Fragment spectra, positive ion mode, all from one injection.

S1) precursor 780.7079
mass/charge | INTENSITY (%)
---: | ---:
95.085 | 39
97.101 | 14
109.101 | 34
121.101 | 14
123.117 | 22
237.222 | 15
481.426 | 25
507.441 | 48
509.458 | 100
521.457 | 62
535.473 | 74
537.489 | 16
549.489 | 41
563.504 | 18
triacylglycerol; TG 45:1; C48H90O6; [M+NH4]+. Elutes at 27.1 min.

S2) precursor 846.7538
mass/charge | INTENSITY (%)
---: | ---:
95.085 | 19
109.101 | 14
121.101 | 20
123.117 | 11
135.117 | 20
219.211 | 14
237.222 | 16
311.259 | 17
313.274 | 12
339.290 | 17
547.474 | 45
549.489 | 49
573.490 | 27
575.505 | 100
triacylglycerol; TG 50:3; C53H96O6; [M+NH4]+. Elutes at 27.6 min.

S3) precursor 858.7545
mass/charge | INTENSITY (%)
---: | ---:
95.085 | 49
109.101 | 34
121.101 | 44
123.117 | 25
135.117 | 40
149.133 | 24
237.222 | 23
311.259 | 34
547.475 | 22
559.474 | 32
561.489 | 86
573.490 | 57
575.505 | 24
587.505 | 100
Fragment formulas: 587.505 C38H67O4+, 561.489 C36H65O4+. Lipid: TG 51:4 (C54H96O6, [M+NH4]+). Elutes at 27.4 min.

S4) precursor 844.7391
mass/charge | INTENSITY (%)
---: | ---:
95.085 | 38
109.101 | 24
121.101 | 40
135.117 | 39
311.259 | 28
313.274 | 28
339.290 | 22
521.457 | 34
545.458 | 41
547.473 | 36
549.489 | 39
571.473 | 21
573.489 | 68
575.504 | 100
triacylglycerol; TG 50:4; C53H94O6; [M+NH4]+. Elutes at 27.3 min.

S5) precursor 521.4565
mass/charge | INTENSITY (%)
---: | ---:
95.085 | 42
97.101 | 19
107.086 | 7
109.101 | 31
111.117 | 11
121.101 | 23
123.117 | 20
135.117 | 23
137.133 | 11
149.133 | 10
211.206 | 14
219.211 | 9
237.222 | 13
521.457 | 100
Ion formula C33H61O4+; adduct and structure open. Elutes at 26.9 min.

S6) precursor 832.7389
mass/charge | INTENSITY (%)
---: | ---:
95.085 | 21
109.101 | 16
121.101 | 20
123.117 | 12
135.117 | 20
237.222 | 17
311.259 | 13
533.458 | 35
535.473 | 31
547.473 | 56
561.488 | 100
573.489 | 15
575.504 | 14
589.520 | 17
Fragments: 561.488 C36H65O4+, 547.473 C35H63O4+, 533.458 C34H61O4+. [M+NH4]+ of TG 49:3, C52H94O6 (rule-based lipid annotation). Elutes at 27.1 min.

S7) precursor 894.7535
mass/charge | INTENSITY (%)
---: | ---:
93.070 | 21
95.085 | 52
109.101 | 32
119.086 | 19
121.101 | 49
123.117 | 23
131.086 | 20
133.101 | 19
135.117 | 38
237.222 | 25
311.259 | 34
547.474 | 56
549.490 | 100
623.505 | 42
Fragment formulas: 549.490 C35H65O4+, 547.474 C35H63O4+. triacylglycerol; TG 54:7; C57H96O6; [M+NH4]+. Only the total of carbons and double bonds is known. Elutes at 27.0 min.

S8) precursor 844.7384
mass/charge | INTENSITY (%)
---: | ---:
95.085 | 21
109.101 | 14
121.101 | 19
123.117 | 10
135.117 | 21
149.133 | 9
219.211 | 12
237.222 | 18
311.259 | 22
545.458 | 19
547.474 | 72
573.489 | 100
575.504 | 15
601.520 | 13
[M+NH4]+ of TG 50:4, C53H94O6 (rule-based lipid annotation). Elutes at 27.0 min.

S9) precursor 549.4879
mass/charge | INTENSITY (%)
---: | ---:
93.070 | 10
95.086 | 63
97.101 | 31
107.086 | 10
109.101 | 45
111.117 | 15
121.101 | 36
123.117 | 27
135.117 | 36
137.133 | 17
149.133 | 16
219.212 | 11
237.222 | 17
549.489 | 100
Ion formula C35H65O4+; adduct and structure open. Elutes at 27.4 min.

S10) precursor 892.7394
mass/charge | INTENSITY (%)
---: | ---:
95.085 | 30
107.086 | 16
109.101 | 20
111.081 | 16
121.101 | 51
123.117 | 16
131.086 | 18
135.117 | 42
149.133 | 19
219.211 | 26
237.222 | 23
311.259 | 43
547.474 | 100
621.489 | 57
triacylglycerol; TG 54:8; C57H94O6; [M+NH4]+. Elutes at 26.7 min.

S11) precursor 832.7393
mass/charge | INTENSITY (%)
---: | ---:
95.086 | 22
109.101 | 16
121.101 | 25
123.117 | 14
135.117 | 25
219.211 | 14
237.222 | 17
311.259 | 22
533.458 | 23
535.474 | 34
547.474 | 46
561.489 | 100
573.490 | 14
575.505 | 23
Assigned ions: 575.505 C37H67O4+, 561.489 C36H65O4+, 547.474 C35H63O4+, 535.474 C34H63O4+, 135.117 C10H15+, 121.101 C9H13+. [M+NH4]+ of TG 49:3, C52H94O6 (rule-based lipid annotation). Elutes at 27.3 min.

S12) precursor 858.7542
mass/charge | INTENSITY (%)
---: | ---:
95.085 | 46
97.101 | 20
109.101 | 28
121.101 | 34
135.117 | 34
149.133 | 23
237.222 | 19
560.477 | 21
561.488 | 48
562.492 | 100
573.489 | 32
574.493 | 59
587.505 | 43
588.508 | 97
Main product ions: 587.505 C38H67O4+, 573.489 C37H65O4+, 561.488 C36H65O4+, 135.117 C10H15+, 121.101 C9H13+, 95.085 C7H11+. [M+NH4]+ of TG 51:4, C54H96O6 (rule-based lipid annotation). Elutes at 27.2 min.

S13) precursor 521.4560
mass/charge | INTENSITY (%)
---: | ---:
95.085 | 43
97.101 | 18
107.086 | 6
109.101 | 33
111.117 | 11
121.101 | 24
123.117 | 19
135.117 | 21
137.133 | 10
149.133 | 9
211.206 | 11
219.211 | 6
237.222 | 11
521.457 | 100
Assigned ions: 121.101 C9H13+, 109.101 C8H13+, 95.085 C7H11+. Ion formula C33H61O4+; adduct and structure open. Likely class: Glycerolipids. Elutes at 27.4 min.

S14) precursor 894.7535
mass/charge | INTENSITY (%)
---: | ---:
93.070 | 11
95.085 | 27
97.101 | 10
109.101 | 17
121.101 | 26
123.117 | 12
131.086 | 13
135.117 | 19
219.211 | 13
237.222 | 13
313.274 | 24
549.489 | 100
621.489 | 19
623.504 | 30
Fragments: 623.504 C41H67O4+, 549.489 C35H65O4+, 313.274 C19H37O3+, 135.117 C10H15+, 121.101 C9H13+, 95.085 C7H11+. [M+NH4]+ of TG 54:7, C57H96O6 (rule-based lipid annotation). Elutes at 27.2 min.

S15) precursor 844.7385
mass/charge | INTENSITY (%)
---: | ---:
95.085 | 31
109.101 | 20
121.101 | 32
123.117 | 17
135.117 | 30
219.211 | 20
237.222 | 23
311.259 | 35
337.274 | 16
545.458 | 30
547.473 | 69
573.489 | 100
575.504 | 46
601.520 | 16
Peaks explained: 575.504 C37H67O4+, 573.489 C37H65O4+, 547.473 C35H63O4+, 311.259 C19H35O3+. triacylglycerol; TG 50:4; C53H94O6; [M+NH4]+. Only the total of carbons and double bonds is known. Elutes at 27.2 min.

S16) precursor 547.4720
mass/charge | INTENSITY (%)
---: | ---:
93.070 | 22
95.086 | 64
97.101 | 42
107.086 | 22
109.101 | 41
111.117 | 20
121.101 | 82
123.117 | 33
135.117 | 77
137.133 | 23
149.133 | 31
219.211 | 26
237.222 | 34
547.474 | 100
Fragment formulas: 237.222 C16H29O+, 135.117 C10H15+, 121.101 C9H13+, 109.101 C8H13+, 97.101 C7H13+, 95.086 C7H11+. Ion formula C35H63O4+; adduct and structure open. Likely class: Glycerolipids. Elutes at 26.9 min.

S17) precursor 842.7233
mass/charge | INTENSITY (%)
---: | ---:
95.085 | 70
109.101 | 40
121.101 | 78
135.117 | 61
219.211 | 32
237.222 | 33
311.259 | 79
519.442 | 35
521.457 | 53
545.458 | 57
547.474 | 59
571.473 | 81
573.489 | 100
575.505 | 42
[M+NH4]+ of TG 50:5, C53H92O6 (rule-based lipid annotation). Elutes at 26.9 min.

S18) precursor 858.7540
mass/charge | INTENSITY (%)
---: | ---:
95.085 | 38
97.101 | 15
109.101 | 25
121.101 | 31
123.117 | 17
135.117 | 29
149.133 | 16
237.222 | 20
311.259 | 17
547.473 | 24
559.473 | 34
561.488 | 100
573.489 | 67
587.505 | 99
Level 3: TG 51:4 | C54H96O6 | [M+NH4]+. Elutes at 27.2 min.

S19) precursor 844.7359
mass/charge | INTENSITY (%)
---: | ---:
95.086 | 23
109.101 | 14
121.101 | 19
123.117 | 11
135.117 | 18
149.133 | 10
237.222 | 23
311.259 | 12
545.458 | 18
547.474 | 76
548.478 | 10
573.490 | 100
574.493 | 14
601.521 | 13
Level 3: TG 50:4 | C53H94O6 | [M+NH4]+. Only the total of carbons and double bonds is known. Elutes at 26.9 min.

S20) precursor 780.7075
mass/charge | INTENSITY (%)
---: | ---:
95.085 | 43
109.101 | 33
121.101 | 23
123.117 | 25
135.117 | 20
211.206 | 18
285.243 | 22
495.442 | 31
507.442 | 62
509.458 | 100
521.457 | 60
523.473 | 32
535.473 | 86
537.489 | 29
Fragments: 535.473 C34H63O4+, 521.457 C33H61O4+, 509.458 C32H61O4+, 507.442 C32H59O4+, 109.101 C8H13+, 95.085 C7H11+. Level 3: TG 45:1 | C48H90O6 | [M+NH4]+. Only the total of carbons and double bonds is known. Elutes at 27.2 min.

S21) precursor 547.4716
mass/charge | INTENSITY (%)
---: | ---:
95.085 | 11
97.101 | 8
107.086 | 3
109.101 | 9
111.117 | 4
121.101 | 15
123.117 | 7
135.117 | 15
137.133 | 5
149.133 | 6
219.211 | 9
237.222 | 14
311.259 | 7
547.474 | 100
Fragment formulas: 237.222 C16H29O+, 219.211 C16H27+, 135.117 C10H15+, 121.101 C9H13+, 109.101 C8H13+, 95.085 C7H11+. Ion formula C35H63O4+; adduct and structure open. Likely class: Glycerolipids. Elutes at 27.5 min.

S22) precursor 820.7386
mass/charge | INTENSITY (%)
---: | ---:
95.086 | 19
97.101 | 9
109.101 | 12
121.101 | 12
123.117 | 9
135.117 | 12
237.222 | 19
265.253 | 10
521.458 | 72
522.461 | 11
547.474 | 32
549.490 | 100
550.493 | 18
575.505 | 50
Lipid: TG 48:2 (C51H94O6, [M+NH4]+). Elutes at 27.3 min.

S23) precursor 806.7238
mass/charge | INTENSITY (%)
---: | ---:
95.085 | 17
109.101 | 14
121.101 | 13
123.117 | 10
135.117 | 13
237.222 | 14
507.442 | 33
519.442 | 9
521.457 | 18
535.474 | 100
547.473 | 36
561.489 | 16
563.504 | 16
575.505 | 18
Lipid: TG 47:2 (C50H92O6, [M+NH4]+). Only the total of carbons and double bonds is known. Elutes at 27.1 min.

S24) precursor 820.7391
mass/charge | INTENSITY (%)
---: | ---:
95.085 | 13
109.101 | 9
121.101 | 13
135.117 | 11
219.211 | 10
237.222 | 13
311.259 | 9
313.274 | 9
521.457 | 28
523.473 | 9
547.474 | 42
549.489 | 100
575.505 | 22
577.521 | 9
Peaks explained: 549.489 C35H65O4+, 547.474 C35H63O4+, 521.457 C33H61O4+. Level 3: TG 48:2 | C51H94O6 | [M+NH4]+. Elutes at 27.5 min.

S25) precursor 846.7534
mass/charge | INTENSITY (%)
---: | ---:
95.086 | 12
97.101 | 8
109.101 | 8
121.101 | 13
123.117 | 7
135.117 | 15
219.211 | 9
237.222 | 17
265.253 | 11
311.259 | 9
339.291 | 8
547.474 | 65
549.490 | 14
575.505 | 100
Peaks explained: 575.505 C37H67O4+, 549.490 C35H65O4+, 547.474 C35H63O4+, 237.222 C16H29O+, 135.117 C10H15+, 121.101 C9H13+. triacylglycerol; TG 50:3; C53H96O6; [M+NH4]+. Elutes at 27.4 min.

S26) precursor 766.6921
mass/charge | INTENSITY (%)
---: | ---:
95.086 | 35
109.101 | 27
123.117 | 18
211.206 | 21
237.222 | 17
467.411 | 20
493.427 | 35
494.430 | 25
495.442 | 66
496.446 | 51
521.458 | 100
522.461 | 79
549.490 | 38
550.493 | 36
triacylglycerol; TG 44:1; C47H88O6; [M+NH4]+. Elutes at 26.8 min.

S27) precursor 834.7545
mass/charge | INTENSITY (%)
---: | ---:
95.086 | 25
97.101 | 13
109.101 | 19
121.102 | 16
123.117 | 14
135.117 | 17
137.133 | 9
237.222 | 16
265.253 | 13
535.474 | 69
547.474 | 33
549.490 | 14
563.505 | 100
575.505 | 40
triacylglycerol; TG 49:2; C52H96O6; [M+NH4]+. Elutes at 27.6 min.

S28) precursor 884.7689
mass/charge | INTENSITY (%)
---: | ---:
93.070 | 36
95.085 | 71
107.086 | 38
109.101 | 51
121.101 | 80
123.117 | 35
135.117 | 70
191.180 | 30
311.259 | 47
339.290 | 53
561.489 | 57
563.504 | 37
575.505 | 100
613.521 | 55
Fragment formulas: 575.505 C37H67O4+, 121.101 C9H13+, 95.085 C7H11+. triacylglycerol; TG 53:5; C56H98O6; [M+NH4]+. Only the total of carbons and double bonds is known. Elutes at 27.6 min.

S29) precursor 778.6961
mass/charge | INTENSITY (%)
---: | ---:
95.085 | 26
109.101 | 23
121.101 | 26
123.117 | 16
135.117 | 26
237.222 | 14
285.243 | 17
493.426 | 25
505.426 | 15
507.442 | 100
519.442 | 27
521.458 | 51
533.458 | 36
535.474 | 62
Level 3: TG 45:2 | C48H88O6 | [M+NH4]+. Elutes at 26.7 min.

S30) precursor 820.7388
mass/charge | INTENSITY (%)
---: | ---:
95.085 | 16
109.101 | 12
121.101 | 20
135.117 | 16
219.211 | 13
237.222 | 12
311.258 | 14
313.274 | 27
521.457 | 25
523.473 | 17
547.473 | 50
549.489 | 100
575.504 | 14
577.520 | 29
triacylglycerol; TG 48:2; C51H94O6; [M+NH4]+. Elutes at 27.7 min.

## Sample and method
Sample origin: Homo sapiens
Mass spectrometer: LTQ Orbitrap Velos
Study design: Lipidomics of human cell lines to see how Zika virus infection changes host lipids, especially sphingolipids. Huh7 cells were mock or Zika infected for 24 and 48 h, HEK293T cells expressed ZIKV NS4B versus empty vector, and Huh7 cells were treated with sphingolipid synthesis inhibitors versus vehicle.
Run details: time: 72 h; dose: 30 uM; strain: Huh7 cell line; method: positive ion mode lipidomics, LC-MS/MS; material: cultured cells (lipid extract)
Project: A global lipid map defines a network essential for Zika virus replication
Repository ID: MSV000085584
